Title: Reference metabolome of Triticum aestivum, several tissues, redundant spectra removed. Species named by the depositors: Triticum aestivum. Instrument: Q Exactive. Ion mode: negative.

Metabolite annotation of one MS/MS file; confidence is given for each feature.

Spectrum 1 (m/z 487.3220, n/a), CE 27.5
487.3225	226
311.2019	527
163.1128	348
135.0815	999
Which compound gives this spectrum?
Likely formula C33H44O3 ([M-H]-, ion C33H43O3-). Likely class: Benzene and substituted derivatives.
Assigned peaks: 135.0815 C9H11O-; 163.1128 C11H15O-; 311.2019 C21H27O2-; 487.3225 C33H43O3- precursor

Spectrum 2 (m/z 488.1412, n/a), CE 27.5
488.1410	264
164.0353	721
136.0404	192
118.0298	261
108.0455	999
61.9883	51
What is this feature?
Likely formula C20H27NO13 ([M-H]-, ion C20H26NO13-).
Assigned peaks: 108.0455 C6H6NO-; 118.0298 C7H4NO-; 136.0404 C7H6NO2-; 164.0353 C8H6NO3-; 488.1410 C20H26NO13- precursor
Candidates for C20H27NO13 [M-H]-, with the chance of each: O=C1Nc2ccccc2OC1OC1OC(CO)C(O)C(OC2OC(CO)C(O)C(O)C2O)C1O (in silico), p=7%; O=C1Nc2ccccc2OC1OC1OC(CO)C(OC2OC(CO)C(O)C(O)C2O)C(O)C1O (in silico), p=6%; O=C1Nc2ccccc2OC1OC1OC(COC2OC(CO)C(O)C(O)C2O)C(O)C(O)C1O (in silico), p=3%; other, p=84%

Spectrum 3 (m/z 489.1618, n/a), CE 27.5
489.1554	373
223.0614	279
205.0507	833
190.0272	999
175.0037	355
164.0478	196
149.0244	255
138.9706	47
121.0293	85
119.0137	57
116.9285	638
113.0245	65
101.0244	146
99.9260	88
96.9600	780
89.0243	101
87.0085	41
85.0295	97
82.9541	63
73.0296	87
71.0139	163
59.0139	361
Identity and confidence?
Likely formula C21H30O13 ([M-H]-, ion C21H29O13-). Likely class: Fatty Acyls.
Assigned peaks: 59.0139 C2H3O2-; 71.0139 C3H3O2-; 73.0296 C3H5O2-; 85.0295 C4H5O2-; 87.0085 C3H3O3-; 89.0243 C3H5O3-; 101.0244 C4H5O3-; 113.0245 C5H5O3-; 121.0293 C7H5O2-; 149.0244 C8H5O3-; 164.0478 C9H8O3-•; 190.0272 C10H6O4-•; 205.0507 C11H9O4-; 223.0614 C11H11O5-; 489.1554 C21H29O13- precursor
Candidates for C21H30O13 [M-H]-, with the chance of each: COc1cc(C=CC(=O)OCC2OC(OCC(O)C(O)CO)C(O)C(O)C2O)cc(OC)c1O (in silico), p=21%; other, p=79%

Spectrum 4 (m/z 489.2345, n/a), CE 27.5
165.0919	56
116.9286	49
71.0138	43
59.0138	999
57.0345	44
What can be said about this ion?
Ion formula C23H37O11-; adduct and structure open.
Assigned peaks: 57.0345 C3H5O-; 59.0138 C2H3O2-; 71.0138 C3H3O2-; 165.0919 C10H13O2-

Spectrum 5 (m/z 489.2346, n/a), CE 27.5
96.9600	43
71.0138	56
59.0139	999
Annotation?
Ion formula C23H37O11-; adduct and structure open.
Assigned peaks: 59.0139 C2H3O2-; 71.0138 C3H3O2-

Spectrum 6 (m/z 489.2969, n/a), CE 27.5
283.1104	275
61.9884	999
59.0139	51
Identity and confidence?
No annotation.

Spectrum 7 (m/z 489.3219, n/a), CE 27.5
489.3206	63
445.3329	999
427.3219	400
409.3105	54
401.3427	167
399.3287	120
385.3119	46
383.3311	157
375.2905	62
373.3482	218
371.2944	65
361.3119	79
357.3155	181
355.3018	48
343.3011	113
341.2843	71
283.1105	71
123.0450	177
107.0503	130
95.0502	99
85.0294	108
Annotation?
Likely formula C29H46O6 ([M-H]-, ion C29H45O6-).
Assigned peaks: 85.0294 C4H5O2-; 95.0502 C6H7O-; 107.0503 C7H7O-; 123.0450 C7H7O2-; 341.2843 C24H37O-; 343.3011 C24H39O-; 357.3155 C25H41O-; 361.3119 C24H41O2-; 371.2944 C25H39O2-; 373.3482 C26H45O-; 375.2905 C24H39O3-; 383.3311 C27H43O-; 385.3119 C26H41O2-; 401.3427 C27H45O2- (loss of C2O4); 409.3105 C28H41O2- (loss of CH4O4); 427.3219 C28H43O3- (loss of CH2O3); 445.3329 C28H45O4- (loss of CO2); 489.3206 C29H45O6- precursor

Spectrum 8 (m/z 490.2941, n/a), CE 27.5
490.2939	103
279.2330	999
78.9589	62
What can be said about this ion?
Likely formula C24H46NO7P ([M-H]-, ion C24H45NO7P-). Likely class: Glycerophospholipids.
Assigned peaks: 78.9589 O3P-; 279.2330 C18H31O2-; 490.2939 C24H45NO7P- precursor
Candidates for C24H46NO7P [M-H]-, with the chance of each: CCCCCC=CCC=CCCCCCCCC(=O)OCC(O)COP(=O)(O)OCCNC (in silico), p=17%; CCCCCC=CCC=CCCCCCCCC(=O)NCCCOP(=O)(O)OCC(O)CO, p=6%; CCCCCC=CCC=CCCCCCCCC(=O)OC(CO)COP(=O)(O)OCCNC (in silico), p=3%; other, p=74%

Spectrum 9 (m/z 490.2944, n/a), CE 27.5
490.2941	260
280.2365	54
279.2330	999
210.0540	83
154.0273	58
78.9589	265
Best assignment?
Likely formula C24H46NO7P ([M-H]-, ion C24H45NO7P-). Likely class: Glycerophospholipids.
Assigned peaks: 78.9589 O3P-; 154.0273 C3H9NO4P-; 210.0540 C6H13NO5P-; 279.2330 C18H31O2-; 490.2941 C24H45NO7P- precursor
Candidates for C24H46NO7P [M-H]-, with the chance of each: CCCCCC=CCC=CCCCCCCCC(=O)OCC(O)COP(=O)(O)OCCNC (in silico), p=17%; CCCCCC=CCC=CCCCCCCCC(=O)NCCCOP(=O)(O)OCC(O)CO, p=6%; CCCCCC=CCC=CCCCCCCCC(=O)OC(CO)COP(=O)(O)OCCNC (in silico), p=3%; other, p=74%

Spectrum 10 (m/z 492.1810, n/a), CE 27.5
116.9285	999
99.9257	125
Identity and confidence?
No annotation.

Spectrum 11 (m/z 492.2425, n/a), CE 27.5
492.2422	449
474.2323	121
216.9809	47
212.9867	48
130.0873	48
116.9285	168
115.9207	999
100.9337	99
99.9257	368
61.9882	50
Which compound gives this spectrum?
No annotation.

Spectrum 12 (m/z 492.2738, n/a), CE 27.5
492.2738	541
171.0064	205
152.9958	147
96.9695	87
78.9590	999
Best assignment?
Likely formula C23H44NO8P ([M-H]-, ion C23H43NO8P-). Likely class: Glycerophospholipids.
Assigned peaks: 78.9590 O3P-; 96.9695 H2O4P-; 152.9958 C3H6O5P-; 171.0064 C3H8O6P-; 492.2738 C23H43NO8P- precursor

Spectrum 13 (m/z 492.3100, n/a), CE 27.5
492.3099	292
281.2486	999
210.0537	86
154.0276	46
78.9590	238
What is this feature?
Likely formula C24H48NO7P ([M-H]-, ion C24H47NO7P-). Likely class: Glycerophospholipids.
Assigned peaks: 78.9590 O3P-; 154.0276 C3H9NO4P-; 210.0537 C6H13NO5P-; 281.2486 C18H33O2-; 492.3099 C24H47NO7P- precursor
Candidates for C24H48NO7P [M-H]-, with the chance of each: CCCCCCCCC=CCCCCCCCC(=O)OCC(O)COP(=O)(O)OCCNC (in silico), p=12%; CCCCCCCCC=CCCCCCCCC(=O)OC(CO)COP(=O)(O)OCCNC (in silico), p=4%; other, p=84%

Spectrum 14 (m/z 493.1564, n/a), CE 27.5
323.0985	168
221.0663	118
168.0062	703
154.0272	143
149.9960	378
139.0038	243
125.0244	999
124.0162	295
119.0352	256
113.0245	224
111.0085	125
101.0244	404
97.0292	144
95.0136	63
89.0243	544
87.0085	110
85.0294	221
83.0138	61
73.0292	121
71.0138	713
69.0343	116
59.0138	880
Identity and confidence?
Ion formula C20H29O14-; adduct and structure open.
Assigned peaks: 59.0138 C2H3O2-; 69.0343 C4H5O-; 71.0138 C3H3O2-; 73.0292 C3H5O2-; 83.0138 C4H3O2-; 85.0294 C4H5O2-; 87.0085 C3H3O3-; 89.0243 C3H5O3-; 95.0136 C5H3O2-; 97.0292 C5H5O2-; 101.0244 C4H5O3-; 111.0085 C5H3O3-; 113.0245 C5H5O3-; 119.0352 C4H7O4-; 124.0162 C6H4O3-•; 125.0244 C6H5O3-; 154.0272 C7H6O4-•; 168.0062 C7H4O5-•; 221.0663 C8H13O7-; 323.0985 C12H19O10-

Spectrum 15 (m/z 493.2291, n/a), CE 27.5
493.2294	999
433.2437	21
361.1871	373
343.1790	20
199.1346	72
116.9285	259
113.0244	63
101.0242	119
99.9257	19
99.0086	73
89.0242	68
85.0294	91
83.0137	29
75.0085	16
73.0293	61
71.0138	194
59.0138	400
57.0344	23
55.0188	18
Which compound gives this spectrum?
Likely formula C22H38O12 ([M-H]-, ion C22H37O12-).
Assigned peaks: 55.0188 C3H3O-; 57.0344 C3H5O-; 59.0138 C2H3O2-; 71.0138 C3H3O2-; 73.0293 C3H5O2-; 75.0085 C2H3O3-; 83.0137 C4H3O2-; 85.0294 C4H5O2-; 89.0242 C3H5O3-; 99.0086 C4H3O3-; 101.0242 C4H5O3-; 113.0244 C5H5O3-; 199.1346 C11H19O3-; 361.1871 C17H29O8-; 493.2294 C22H37O12- precursor

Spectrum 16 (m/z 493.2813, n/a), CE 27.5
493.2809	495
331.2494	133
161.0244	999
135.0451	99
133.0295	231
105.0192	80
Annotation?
Likely formula C27H42O8 ([M-H]-, ion C27H41O8-).
Assigned peaks: 105.0192 C3H5O4-; 133.0295 C8H5O2-; 135.0451 C8H7O2-; 161.0244 C9H5O3-; 331.2494 C18H35O5-; 493.2809 C27H41O8- precursor

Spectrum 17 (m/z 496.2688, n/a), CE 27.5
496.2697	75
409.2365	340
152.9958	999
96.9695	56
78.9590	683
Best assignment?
LPS 16:0, C22H44NO9P, [M-H]- (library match). Belongs to lysophosphatidylserine.
Assigned peaks: 78.9590 O3P-; 96.9695 H2O4P-; 152.9958 C3H6O5P-; 409.2365 C19H38O7P- (loss of C3H5NO2); 496.2697 C22H43NO9P- precursor

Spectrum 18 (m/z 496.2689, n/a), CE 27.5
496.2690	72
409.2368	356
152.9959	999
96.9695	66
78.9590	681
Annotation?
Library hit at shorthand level: LPS 16:0 | C22H44NO9P | [M-H]-. Belongs to lysophosphatidylserine.
Assigned peaks: 78.9590 O3P-; 96.9695 H2O4P-; 152.9959 C3H6O5P-; 409.2368 C19H38O7P- (loss of C3H5NO2); 496.2690 C22H43NO9P- precursor

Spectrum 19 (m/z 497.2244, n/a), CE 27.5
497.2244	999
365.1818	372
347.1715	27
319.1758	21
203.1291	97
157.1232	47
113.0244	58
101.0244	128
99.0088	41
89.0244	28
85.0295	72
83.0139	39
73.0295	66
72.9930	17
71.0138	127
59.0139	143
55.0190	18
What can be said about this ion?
Likely formula C21H38O13 ([M-H]-, ion C21H37O13-).
Assigned peaks: 55.0190 C3H3O-; 59.0139 C2H3O2-; 71.0138 C3H3O2-; 72.9930 C2HO3-; 73.0295 C3H5O2-; 83.0139 C4H3O2-; 85.0295 C4H5O2-; 89.0244 C3H5O3-; 99.0088 C4H3O3-; 101.0244 C4H5O3-; 113.0244 C5H5O3-; 157.1232 C9H17O2-; 203.1291 C10H19O4-; 319.1758 C15H27O7-; 347.1715 C16H27O8-; 365.1818 C16H29O9-; 497.2244 C21H37O13- precursor

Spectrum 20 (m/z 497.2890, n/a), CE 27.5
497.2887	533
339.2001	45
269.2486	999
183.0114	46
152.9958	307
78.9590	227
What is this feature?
Level 3: LPG 17:0 | C23H47O9P | [M-H]-.
Assigned peaks: 78.9590 O3P-; 152.9958 C3H6O5P-; 269.2486 C17H33O2-; 497.2887 C23H46O9P- precursor

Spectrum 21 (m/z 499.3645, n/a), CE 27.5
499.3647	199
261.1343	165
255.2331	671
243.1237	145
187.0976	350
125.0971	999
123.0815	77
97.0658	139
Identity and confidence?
Ion formula C28H51O7-; adduct and structure open. Likely class: Glycerolipids.
Assigned peaks: 97.0658 C6H9O-; 123.0815 C8H11O-; 125.0971 C8H13O-; 187.0976 C9H15O4-; 243.1237 C12H19O5-; 255.2331 C16H31O2-; 261.1343 C12H21O6-; 499.3647 C28H51O7- precursor

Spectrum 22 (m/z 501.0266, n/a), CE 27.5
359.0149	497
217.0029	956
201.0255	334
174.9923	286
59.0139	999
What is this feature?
Unknown.

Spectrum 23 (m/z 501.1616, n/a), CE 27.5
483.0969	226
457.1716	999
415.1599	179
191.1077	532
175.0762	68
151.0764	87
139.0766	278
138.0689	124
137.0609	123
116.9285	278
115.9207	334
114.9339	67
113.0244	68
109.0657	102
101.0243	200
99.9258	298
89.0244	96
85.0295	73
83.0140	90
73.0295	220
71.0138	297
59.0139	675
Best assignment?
Likely formula C22H30O13 ([M-H]-, ion C22H29O13-).
Assigned peaks: 59.0139 C2H3O2-; 71.0138 C3H3O2-; 73.0295 C3H5O2-; 83.0140 C4H3O2-; 85.0295 C4H5O2-; 89.0244 C3H5O3-; 101.0243 C4H5O3-; 109.0657 C7H9O-; 113.0244 C5H5O3-; 137.0609 C8H9O2-; 138.0689 C8H10O2-•; 139.0766 C8H11O2-; 151.0764 C9H11O2-; 175.0762 C11H11O2-; 191.1077 C12H15O2-; 415.1599 C19H27O10- (loss of C3H2O3); 457.1716 C21H29O11- (loss of CO2)

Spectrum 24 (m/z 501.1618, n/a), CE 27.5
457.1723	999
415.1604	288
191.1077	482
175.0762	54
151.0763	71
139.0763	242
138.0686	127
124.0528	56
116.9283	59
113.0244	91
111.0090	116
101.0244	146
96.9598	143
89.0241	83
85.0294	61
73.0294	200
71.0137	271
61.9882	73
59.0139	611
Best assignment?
Likely formula C22H30O13 ([M-H]-, ion C22H29O13-).
Assigned peaks: 59.0139 C2H3O2-; 71.0137 C3H3O2-; 73.0294 C3H5O2-; 85.0294 C4H5O2-; 89.0241 C3H5O3-; 101.0244 C4H5O3-; 111.0090 C5H3O3-; 113.0244 C5H5O3-; 138.0686 C8H10O2-•; 139.0763 C8H11O2-; 151.0763 C9H11O2-; 175.0762 C11H11O2-; 191.1077 C12H15O2-; 415.1604 C19H27O10- (loss of C3H2O3); 457.1723 C21H29O11- (loss of CO2)

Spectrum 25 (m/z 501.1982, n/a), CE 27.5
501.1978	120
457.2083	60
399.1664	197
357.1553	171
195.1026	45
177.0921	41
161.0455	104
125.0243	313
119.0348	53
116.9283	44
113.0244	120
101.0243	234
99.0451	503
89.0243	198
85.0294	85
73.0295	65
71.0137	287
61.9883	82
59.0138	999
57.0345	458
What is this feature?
Ion formula C23H33O12-; adduct and structure open. Likely class: Saccharolipids.
Assigned peaks: 57.0345 C3H5O-; 59.0138 C2H3O2-; 71.0137 C3H3O2-; 73.0295 C3H5O2-; 85.0294 C4H5O2-; 89.0243 C3H5O3-; 99.0451 C5H7O2-; 101.0243 C4H5O3-; 113.0244 C5H5O3-; 119.0348 C4H7O4-; 125.0243 C6H5O3-; 161.0455 C6H9O5-; 177.0921 C11H13O2-; 195.1026 C11H15O3-; 357.1553 C17H25O8-; 399.1664 C19H27O9-; 457.2083 C22H33O10- (loss of CO2); 501.1978 C23H33O12- precursor
